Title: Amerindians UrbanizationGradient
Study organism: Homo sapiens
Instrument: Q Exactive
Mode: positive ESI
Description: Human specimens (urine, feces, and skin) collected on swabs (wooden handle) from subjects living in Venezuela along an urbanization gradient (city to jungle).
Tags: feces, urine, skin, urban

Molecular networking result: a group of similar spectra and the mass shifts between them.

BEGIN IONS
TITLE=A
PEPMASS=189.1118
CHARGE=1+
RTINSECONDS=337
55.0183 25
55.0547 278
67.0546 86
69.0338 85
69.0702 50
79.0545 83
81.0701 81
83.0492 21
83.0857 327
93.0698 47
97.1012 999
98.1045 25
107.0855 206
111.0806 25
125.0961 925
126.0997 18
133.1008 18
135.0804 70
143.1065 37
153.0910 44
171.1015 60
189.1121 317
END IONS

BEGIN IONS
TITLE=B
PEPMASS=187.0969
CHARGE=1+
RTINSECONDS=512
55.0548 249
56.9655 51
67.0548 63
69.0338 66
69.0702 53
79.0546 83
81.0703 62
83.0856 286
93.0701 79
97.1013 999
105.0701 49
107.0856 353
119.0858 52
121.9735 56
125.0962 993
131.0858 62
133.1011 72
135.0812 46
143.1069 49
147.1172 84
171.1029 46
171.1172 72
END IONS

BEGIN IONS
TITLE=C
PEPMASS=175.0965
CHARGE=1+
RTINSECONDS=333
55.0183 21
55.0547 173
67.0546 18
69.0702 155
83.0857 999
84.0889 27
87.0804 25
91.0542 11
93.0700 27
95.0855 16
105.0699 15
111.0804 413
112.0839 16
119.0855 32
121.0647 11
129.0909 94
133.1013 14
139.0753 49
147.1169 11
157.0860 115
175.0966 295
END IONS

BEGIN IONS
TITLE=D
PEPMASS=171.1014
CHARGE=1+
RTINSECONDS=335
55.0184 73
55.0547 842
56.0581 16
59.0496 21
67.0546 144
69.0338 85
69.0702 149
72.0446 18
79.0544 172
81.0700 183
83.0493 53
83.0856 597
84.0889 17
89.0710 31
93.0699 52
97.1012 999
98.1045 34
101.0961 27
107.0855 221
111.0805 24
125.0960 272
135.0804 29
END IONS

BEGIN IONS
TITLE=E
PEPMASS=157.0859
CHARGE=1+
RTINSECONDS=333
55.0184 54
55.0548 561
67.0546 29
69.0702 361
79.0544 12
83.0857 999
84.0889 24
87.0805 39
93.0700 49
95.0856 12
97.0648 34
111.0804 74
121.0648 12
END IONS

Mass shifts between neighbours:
A vs C: delta m/z 14.0154, +CH2
C vs E: delta m/z 18.0106, +H2O
A vs B: delta m/z 2.0150, +H2
A vs D: delta m/z 18.0104, +H2O

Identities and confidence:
C: Main product ions: 111.0804 C7H11O+, 83.0857 C6H11+. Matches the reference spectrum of Suberic acid. Formula C8H14O4, ion [M+H]+, structure O=C(O)CCCCCCC(=O)O. Compound class: Lipids and lipid-like molecules > Fatty Acyls.
A: Composition C9H17O4+; not identified further. Class: Fatty Acyls.
E: Assigned ions: 111.0804 C7H11O+, 93.0700 C7H9+, 83.0857 C6H11+, 69.0702 C5H9+, 55.0548 C4H7+, 55.0184 C3H3O+. Composition C8H13O3+; not identified further. Estimated probability 1.00.
B: Composition C9H15O4+; not identified further.
D: Main product ions: 125.0960 C8H13O+, 107.0855 C8H11+, 97.1012 C7H13+, 83.0856 C6H11+, 81.0700 C6H9+, 55.0547 C4H7+. Composition C9H15O3+; not identified further. Class: Lactones. Estimated probability 1.00.
